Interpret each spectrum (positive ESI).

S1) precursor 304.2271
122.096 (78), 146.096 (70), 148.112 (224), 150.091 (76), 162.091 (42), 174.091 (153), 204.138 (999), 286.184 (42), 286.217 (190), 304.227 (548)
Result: Composition C19H30NO2+; not identified further. Retention time: 252 s.
Peak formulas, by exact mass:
122.096: C8H12N+
146.096: C10H12N+
148.112: C10H14N+
150.091: C9H12NO+
162.091: C10H12NO+
174.091: C11H12NO+
204.138: C13H18NO+
286.217: C19H28NO+ (H2O lost)
304.227: C19H30NO2+ (precursor)

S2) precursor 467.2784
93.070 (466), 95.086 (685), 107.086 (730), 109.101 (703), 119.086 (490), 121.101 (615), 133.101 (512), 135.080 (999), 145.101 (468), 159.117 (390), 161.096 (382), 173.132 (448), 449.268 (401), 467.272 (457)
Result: Composition C29H39O5+; not identified further. Retention time: 256 s.
Peak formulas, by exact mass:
93.070: C7H9+
95.086: C7H11+
107.086: C8H11+
109.101: C8H13+
119.086: C9H11+
135.080: C9H11O+
161.096: C11H13O+
449.268: C29H37O4+ (H2O lost)

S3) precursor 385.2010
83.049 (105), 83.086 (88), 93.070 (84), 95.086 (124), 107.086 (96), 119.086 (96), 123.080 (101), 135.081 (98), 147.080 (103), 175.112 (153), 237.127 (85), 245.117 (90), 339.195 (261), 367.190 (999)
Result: Composition C23H29O5+; not identified further. Retention time: 256 s.
Peak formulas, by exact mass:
83.049: C5H7O+
83.086: C6H11+
93.070: C7H9+
95.086: C7H11+
107.086: C8H11+
119.086: C9H11+
123.080: C8H11O+
135.081: C9H11O+
147.080: C10H11O+
175.112: C12H15O+
237.127: C17H17O+
245.117: C15H17O3+
339.195: C22H27O3+ (CH2O2 lost)
367.190: C23H27O4+ (H2O lost)

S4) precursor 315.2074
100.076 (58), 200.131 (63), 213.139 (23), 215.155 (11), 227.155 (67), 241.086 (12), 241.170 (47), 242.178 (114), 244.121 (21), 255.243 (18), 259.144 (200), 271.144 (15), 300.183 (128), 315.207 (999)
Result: Composition C19H27N2O2+; not identified further. Retention time: 257 s.
Peak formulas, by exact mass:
100.076: C5H10NO+
200.131: C13H16N2+•
213.139: C14H17N2+
215.155: C14H19N2+
227.155: C15H19N2+ (C4H8O2 lost)
241.170: C16H21N2+ (C3H6O2 lost)
242.178: C16H22N2+•
244.121: C14H16N2O2+•
259.144: C15H19N2O2+ (C4H8 lost)
271.144: C16H19N2O2+ (C3H8 lost)
300.183: C18H24N2O2+•
315.207: C19H27N2O2+ (precursor)

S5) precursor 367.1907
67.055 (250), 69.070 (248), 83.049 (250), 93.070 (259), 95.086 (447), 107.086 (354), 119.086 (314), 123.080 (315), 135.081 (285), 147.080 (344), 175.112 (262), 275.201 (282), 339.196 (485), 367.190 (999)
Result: Best ion formula, uncertain: C23H27O4+. Retention time: 257 s.
Peak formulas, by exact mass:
67.055: C5H7+
69.070: C5H9+
83.049: C5H7O+
93.070: C7H9+
95.086: C7H11+
107.086: C8H11+
119.086: C9H11+
123.080: C8H11O+
135.081: C9H11O+
147.080: C10H11O+
175.112: C12H15O+
339.196: C22H27O3+ (CO lost)
367.190: C23H27O4+ (precursor)

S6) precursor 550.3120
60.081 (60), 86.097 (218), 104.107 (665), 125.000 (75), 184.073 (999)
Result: Composition C26H49NO9P+; not identified further. Likely class: Glycerophospholipids. Retention time: 258 s.
Peak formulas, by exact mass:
60.081: C3H10N+
86.097: C5H12N+
104.107: C5H14NO+
125.000: C2H6O4P+
184.073: C5H15NO4P+

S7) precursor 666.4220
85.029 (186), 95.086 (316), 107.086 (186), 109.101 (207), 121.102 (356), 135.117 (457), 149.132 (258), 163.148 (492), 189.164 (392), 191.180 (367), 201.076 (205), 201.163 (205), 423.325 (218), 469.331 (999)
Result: Ion C36H60NO10+, likely [M+NH4]+ of C36H56O10; structure open. Likely class: Prenol lipids. Retention time: 264 s.
Peak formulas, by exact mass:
85.029: C4H5O2+
95.086: C7H11+
107.086: C8H11+
109.101: C8H13+
149.132: C11H17+
163.148: C12H19+
189.164: C14H21+
191.180: C14H23+
201.076: C9H13O5+
201.163: C15H21+
423.325: C29H43O2+
469.331: C30H45O4+

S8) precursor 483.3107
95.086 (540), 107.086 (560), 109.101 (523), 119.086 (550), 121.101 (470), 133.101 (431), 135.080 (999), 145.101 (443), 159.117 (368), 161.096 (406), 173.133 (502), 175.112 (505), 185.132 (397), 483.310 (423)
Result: Level 3: related to the [M+H]+ ion of 11-Anhydro-16-oxoalisol A, CC(CC(O)C(O)C(C)(C)O)C1=C2C=CC3C4(C)CCC(=O)C(C)(C)C4CCC3(C)C2(C)CC1=O, with -H4 (-4.0313 Da). Ion C30H43O5+, neutral C30H42O5. Reads as four fewer hydrogens (two more double bonds or rings). The formula is firmer than the structure. Retention time: 268 s.
Peak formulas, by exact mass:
95.086: C7H11+
107.086: C8H11+
109.101: C8H13+
119.086: C9H11+
135.080: C9H11O+
161.096: C11H13O+
175.112: C12H15O+
185.132: C14H17+
483.310: C30H43O5+ (precursor)

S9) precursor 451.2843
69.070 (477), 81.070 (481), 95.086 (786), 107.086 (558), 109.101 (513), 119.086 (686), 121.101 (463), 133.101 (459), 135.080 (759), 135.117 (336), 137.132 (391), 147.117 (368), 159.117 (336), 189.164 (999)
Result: Best ion formula, uncertain: C29H39O4+. Retention time: 268 s.
Peak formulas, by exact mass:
69.070: C5H9+
81.070: C6H9+
95.086: C7H11+
107.086: C8H11+
109.101: C8H13+
119.086: C9H11+
135.080: C9H11O+
137.132: C10H17+
189.164: C14H21+

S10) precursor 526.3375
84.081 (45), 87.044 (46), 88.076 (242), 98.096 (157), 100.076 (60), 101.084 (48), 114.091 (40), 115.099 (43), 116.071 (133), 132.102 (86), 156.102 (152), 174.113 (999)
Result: Composition C28H48NO8+; not identified further. Likely class: Organooxygen compounds. Retention time: 269 s.
Peak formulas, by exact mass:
84.081: C5H10N+
87.044: C4H7O2+
88.076: C4H10NO+
98.096: C6H12N+
100.076: C5H10NO+
114.091: C6H12NO+
116.071: C5H10NO2+
132.102: C6H14NO2+
156.102: C8H14NO2+
174.113: C8H16NO3+

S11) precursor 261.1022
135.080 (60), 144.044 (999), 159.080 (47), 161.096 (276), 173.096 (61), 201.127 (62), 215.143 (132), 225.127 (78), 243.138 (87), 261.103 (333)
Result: Ion C17H13N2O+, likely [M+H]+ of C17H12N2O; structure open. Retention time: 270 s.
Possible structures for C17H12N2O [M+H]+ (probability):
bis(1H-indol-3-yl)methanone, O=C(c1c[nH]c2ccccc12)c1c[nH]c2ccccc12: 0.06
bis(1H-indol-2-yl)methanone, O=C(c1cc2ccccc2[nH]1)c1cc2ccccc2[nH]1: 0.04
none of these: 0.90
Peak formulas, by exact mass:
144.044: C9H6NO+
261.103: C17H13N2O+ (precursor)

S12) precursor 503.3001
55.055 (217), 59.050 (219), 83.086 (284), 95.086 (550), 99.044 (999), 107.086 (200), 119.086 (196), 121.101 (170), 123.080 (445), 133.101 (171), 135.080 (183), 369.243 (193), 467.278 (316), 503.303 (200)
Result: Composition C29H43O7+; not identified further. Retention time: 270 s.
Peak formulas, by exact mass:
55.055: C4H7+
59.050: C3H7O+
83.086: C6H11+
95.086: C7H11+
99.044: C5H7O2+
107.086: C8H11+
119.086: C9H11+
123.080: C8H11O+
135.080: C9H11O+
369.243: C24H33O3+
503.303: C29H43O7+ (precursor)

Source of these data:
Source given for the study: environmental samples
Acquired on: Q Exactive
This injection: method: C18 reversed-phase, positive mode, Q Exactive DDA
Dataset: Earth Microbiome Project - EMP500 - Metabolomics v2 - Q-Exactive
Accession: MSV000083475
